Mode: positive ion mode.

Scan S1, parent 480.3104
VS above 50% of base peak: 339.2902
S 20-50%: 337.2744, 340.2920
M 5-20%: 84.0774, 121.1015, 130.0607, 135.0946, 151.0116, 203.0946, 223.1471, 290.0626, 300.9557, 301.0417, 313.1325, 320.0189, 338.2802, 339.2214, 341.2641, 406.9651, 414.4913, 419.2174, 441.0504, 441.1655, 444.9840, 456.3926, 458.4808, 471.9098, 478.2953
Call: Lipid: LPE 18:1 (C23H46NO7P, [M+H]+). The chain is known only by its carbons and double bonds. Retention time: 284 s.
Annotated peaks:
- 339.2902: C21H39O3+
- 337.2744: C21H37O3+
- 121.1015: C9H13+

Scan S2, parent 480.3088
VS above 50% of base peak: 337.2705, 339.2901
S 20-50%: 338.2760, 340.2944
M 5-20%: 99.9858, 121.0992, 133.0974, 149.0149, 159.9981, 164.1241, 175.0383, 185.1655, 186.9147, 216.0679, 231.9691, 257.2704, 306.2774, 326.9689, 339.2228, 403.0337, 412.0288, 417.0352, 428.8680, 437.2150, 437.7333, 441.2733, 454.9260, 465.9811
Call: Fragments are those of a lysophosphatidylethanolamine. Mass fits LPE 18:1, C23H46NO7P, as [M+H]+. Double-bond position and branching are not determined. Retention time: 296 s.
Annotated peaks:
- 339.2901: C21H39O3+
- 306.2774: C20H36NO+
- 175.0383: C10H7O3+

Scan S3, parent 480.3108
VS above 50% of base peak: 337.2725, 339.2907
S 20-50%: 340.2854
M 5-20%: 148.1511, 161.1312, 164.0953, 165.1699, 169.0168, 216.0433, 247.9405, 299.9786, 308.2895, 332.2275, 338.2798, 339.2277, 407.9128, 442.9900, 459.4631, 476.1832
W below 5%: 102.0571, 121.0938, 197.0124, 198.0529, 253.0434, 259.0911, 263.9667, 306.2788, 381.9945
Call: Lipid: LPE 18:1 (C23H46NO7P, [M+H]+). Double-bond position and branching are not determined. Retention time: 297 s.
Annotated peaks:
- 340.2854: C20H38NO3+
- 339.2907: C21H39O3+
- 339.2277: C16H36O5P+
- 338.2798: C17H41NO3P+
- 337.2725: C21H37O3+
- 306.2788: C20H36NO+
- 198.0529: C5H13NO5P+

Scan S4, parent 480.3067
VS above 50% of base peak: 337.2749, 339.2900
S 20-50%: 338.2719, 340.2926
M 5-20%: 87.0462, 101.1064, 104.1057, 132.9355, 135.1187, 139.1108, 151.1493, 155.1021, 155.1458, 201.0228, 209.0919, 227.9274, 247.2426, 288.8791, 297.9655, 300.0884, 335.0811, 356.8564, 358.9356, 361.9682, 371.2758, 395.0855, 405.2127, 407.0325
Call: [M+H]+ of LPE 18:1, C23H46NO7P (rule-based lipid annotation). Double-bond position and branching are not determined. Retention time: 298 s.
Annotated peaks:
- 339.2900: C21H39O3+
- 338.2719: C20H36NO3+
- 337.2749: C21H37O3+
- 247.2426: C18H31+
- 151.1493: C11H19+
- 139.1108: C9H15O+

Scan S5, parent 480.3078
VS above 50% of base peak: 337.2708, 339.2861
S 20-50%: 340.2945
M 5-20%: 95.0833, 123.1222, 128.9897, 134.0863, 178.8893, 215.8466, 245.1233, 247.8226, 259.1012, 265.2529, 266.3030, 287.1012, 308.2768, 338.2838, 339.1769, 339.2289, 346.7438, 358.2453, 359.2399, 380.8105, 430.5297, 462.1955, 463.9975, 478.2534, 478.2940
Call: lysophosphatidylethanolamine; LPE 18:1; C23H46NO7P; [M+H]+. Retention time: 299 s.
Annotated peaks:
- 339.2289: C16H36O5P+
- 338.2838: C17H41NO3P+
- 265.2529: C18H33O+

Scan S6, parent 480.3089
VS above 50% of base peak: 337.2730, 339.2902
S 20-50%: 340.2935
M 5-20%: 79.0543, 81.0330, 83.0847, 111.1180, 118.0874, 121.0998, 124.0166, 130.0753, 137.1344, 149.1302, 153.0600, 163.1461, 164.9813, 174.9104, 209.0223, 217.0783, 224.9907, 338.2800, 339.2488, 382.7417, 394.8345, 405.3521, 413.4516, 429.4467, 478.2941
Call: Fragments are those of a lysophosphatidylethanolamine. Mass fits LPE 18:1, C23H46NO7P, as [M+H]+. The chain is known only by its carbons and double bonds. Retention time: 300 s.
Annotated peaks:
- 339.2902: C21H39O3+
- 338.2800: C17H41NO3P+
- 337.2730: C21H37O3+
- 124.0166: C2H7NO3P+
- 118.0874: C5H12NO2+
- 111.1180: C8H15+
- 83.0847: C6H11+
- 81.0330: C5H5O+
- 79.0543: C6H7+

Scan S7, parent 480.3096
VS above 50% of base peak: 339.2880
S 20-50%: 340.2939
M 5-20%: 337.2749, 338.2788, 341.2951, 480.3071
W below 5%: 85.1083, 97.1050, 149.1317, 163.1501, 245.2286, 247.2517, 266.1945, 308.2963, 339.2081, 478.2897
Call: lysophosphatidylethanolamine; LPE 18:1; C23H46NO7P; [M+H]+. Retention time: 318 s.
Annotated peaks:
- 480.3071: precursor
- 339.2880: C21H39O3+
- 337.2749: C21H37O3+
- 308.2963: C20H38NO+

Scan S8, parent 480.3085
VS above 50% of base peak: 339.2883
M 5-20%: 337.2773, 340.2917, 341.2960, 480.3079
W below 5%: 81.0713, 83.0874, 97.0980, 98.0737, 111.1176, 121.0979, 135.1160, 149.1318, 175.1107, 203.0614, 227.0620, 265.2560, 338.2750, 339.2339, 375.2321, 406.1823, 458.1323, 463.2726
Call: Level 3: LPE 18:1 | C23H46NO7P | [M+H]+. Retention time: 321 s.
Annotated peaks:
- 480.3079: precursor
- 339.2883: C21H39O3+

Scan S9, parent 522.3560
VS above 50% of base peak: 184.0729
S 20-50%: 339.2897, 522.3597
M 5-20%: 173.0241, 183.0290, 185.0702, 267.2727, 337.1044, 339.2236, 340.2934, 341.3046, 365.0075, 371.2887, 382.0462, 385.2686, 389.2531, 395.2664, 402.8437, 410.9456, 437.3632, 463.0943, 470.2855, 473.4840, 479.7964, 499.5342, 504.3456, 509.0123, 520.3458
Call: Ion formula C26H53NO7P+; adduct and structure open. Likely class: Glycerophospholipids. Retention time: 322 s.
Annotated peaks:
- 522.3597: precursor
- 504.3456: C26H51NO6P+ (H2O lost)
- 385.2686: C18H42O6P+
- 341.3046: C21H41O3+
- 339.2897: C21H39O3+
- 184.0729: C5H15NO4P+

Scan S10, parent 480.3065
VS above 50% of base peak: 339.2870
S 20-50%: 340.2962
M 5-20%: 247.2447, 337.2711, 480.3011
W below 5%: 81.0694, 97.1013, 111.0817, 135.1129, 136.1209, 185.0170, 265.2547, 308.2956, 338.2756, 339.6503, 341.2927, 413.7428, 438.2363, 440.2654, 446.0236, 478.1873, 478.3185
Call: LPE 18:1, C23H46NO7P, [M+H]+; lysophosphatidylethanolamine by its class-specific fragments. Retention time: 323 s.
Annotated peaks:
- 339.2870: C21H39O3+
- 97.1013: C7H13+

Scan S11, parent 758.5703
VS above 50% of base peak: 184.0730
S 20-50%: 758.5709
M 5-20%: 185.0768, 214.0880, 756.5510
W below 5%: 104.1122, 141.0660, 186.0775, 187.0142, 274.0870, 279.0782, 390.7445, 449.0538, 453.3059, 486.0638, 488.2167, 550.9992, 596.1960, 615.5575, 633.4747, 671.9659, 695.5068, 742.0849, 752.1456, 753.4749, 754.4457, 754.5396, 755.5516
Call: [M+H]+ of PC 34:2, C42H80NO8P (rule-based lipid annotation). Retention time: 346 s.
Annotated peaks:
- 758.5709: precursor
- 214.0880: C13H12NO2+
- 184.0730: C5H15NO4P+

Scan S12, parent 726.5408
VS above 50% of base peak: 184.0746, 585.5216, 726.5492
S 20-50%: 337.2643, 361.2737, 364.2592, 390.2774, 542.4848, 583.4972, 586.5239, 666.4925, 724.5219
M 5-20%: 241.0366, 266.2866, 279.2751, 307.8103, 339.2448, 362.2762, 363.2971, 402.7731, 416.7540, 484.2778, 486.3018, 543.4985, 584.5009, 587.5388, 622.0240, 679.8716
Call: Best ion formula, uncertain: C41H77NO7P+. This ion alone may not settle the call. Retention time: 360 s.
Annotated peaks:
- 726.5492: precursor
- 587.5388: C39H71O3+
- 585.5216: C39H69O3+
- 486.3018: C25H45NO6P+
- 364.2592: C18H39NO4P+
- 361.2737: C23H37O3+

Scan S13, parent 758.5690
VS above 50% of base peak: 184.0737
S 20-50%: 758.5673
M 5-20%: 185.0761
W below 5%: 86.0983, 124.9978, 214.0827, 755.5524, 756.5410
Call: PC 34:2, C42H80NO8P, [M+H]+; phosphatidylcholine by its class-specific fragments. Retention time: 378 s.
Annotated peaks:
- 758.5673: precursor
- 184.0737: C5H15NO4P+

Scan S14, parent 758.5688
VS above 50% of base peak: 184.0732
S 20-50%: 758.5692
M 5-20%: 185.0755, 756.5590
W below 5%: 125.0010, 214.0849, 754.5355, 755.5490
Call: Fragments are those of a phosphatidylcholine. Mass fits PC 34:2, C42H80NO8P, as [M+H]+. Only the total of carbons and double bonds is known. Retention time: 382 s.
Annotated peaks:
- 758.5692: precursor
- 184.0732: C5H15NO4P+
- 125.0010: C2H6O4P+

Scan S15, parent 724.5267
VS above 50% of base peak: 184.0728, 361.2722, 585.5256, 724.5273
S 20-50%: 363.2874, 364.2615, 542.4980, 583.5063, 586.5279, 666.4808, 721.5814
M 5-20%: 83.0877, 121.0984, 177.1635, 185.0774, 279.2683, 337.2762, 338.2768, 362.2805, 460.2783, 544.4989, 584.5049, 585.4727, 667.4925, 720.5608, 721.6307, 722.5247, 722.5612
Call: Ion formula C41H75NO7P+; adduct and structure open. Retention time: 383 s.
Annotated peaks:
- 666.4808: C38H69NO6P+ (C3H6O lost)
- 585.5256: C39H69O3+
- 584.5049: C38H66NO3+
- 583.5063: C39H67O3+
- 363.2874: C23H39O3+
- 362.2805: C19H41NO3P+
- 361.2722: C23H37O3+
- 279.2683: C19H35O+
- 184.0728: C5H15NO4P+
- 177.1635: C13H21+

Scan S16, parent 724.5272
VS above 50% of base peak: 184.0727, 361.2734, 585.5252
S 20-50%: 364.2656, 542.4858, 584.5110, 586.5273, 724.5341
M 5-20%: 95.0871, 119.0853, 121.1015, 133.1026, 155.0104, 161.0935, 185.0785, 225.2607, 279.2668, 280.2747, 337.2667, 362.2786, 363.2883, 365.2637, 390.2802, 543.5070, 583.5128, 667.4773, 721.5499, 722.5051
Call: Ion formula C41H75NO7P+; adduct and structure open. Retention time: 388 s.
Annotated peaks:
- 724.5341: precursor
- 585.5252: C39H69O3+
- 583.5128: C39H67O3+
- 390.2802: C27H36NO+
- 364.2656: C25H34NO+
- 363.2883: C23H39O3+
- 361.2734: C23H37O3+
- 279.2668: C19H35O+
- 184.0727: C5H15NO4P+
- 155.0104: C3H8O5P+
- 121.1015: C9H13+
- 119.0853: C9H11+

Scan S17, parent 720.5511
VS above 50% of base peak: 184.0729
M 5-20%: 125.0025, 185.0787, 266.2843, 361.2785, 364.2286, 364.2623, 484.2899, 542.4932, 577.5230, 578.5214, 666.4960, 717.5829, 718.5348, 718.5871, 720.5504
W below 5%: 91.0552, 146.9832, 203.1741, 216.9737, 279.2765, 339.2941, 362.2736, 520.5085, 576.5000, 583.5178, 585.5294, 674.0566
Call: [M+H]+ of PC 31:0, C39H78NO8P. Retention time: 402 s.
Annotated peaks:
- 720.5504: precursor
- 577.5230: C37H69O4+
- 576.5000: C36H66NO4+
- 542.4932: C36H64NO2+
- 266.2843: C18H36N+
- 184.0729: C5H15NO4P+
- 146.9832: C4H4O4P+

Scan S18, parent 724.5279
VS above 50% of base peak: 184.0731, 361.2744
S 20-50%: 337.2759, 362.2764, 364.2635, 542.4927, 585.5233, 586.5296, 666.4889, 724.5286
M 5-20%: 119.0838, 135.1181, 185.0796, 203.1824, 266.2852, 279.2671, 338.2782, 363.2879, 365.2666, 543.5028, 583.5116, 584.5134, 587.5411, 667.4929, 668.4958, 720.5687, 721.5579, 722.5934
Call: Ion formula C41H75NO7P+; adduct and structure open. Retention time: 403 s.
Annotated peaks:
- 724.5286: precursor
- 666.4889: C38H69NO6P+ (C3H6O lost)
- 587.5411: C39H71O3+
- 585.5233: C39H69O3+
- 584.5134: C35H71NO3P+
- 583.5116: C39H67O3+
- 542.4927: C36H64NO2+
- 363.2879: C23H39O3+
- 361.2744: C23H37O3+
- 337.2759: C21H37O3+
- 279.2671: C19H35O+
- 266.2852: C18H36N+
- 185.0796: C9H13O4+
- 184.0731: C5H15NO4P+
- 135.1181: C10H15+

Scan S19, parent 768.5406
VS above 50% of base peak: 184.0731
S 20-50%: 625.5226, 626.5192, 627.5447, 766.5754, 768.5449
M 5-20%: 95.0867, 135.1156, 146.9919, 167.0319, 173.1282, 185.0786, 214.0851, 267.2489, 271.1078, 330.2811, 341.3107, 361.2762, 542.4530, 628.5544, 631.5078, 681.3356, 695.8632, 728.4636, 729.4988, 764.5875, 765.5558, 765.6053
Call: Unassigned. Retention time: 404 s.

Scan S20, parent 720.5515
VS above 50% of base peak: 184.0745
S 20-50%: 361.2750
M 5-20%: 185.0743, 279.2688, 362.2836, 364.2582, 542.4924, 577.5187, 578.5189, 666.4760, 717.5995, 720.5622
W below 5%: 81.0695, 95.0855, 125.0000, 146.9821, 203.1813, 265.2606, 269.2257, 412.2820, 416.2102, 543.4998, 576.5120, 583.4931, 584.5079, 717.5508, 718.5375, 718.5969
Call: [M+H]+ of PC 31:0, C39H78NO8P. Retention time: 408 s.
Annotated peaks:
- 720.5622: precursor
- 577.5187: C37H69O4+
- 542.4924: C36H64NO2+
- 361.2750: C23H37O3+
- 279.2688: C19H35O+
- 95.0855: C7H11+

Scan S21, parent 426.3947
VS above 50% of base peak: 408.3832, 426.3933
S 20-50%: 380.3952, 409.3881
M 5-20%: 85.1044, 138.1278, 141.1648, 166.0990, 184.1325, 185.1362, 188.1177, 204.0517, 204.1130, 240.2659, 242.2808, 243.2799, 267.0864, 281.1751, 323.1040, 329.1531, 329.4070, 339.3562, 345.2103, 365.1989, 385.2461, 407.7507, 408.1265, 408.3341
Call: Ion formula C26H52NO3+; adduct and structure open. Retention time: 465 s.
Annotated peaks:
- 426.3933: precursor
- 408.3832: C26H50NO2+ (H2O lost)
- 184.1325: C10H18NO2+
- 141.1648: C10H21+
- 138.1278: C9H16N+

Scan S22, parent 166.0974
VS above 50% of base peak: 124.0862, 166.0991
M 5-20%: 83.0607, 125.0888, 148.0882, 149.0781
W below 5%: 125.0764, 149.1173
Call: Likely formula C8H11N3O ([M+H]+, ion C8H12N3O+). Retention time: 550 s.
Chance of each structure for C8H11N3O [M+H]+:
- N-(4,6-dimethylpyrimidin-2-yl)acetamide, CC(=O)Nc1nc(C)cc(C)n1, p=5%
- N-(2,5-dimethylpyrimidin-4-yl)acetamide, CC(=O)Nc1nc(C)ncc1C (in silico), p=5%
- something else, p=90%
Annotated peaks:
- 166.0991: precursor
- 148.0882: C8H10N3+ (H2O lost)
- 124.0862: C6H10N3+ (C2H2O lost)
- 83.0607: C4H7N2+ (C4H5NO lost)

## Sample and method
MS platform: impact
Study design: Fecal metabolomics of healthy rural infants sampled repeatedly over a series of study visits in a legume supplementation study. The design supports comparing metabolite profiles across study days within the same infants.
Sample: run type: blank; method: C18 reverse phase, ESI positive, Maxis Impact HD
Dataset: Malawi Legume Study
Keywords: Stool, metabolomics
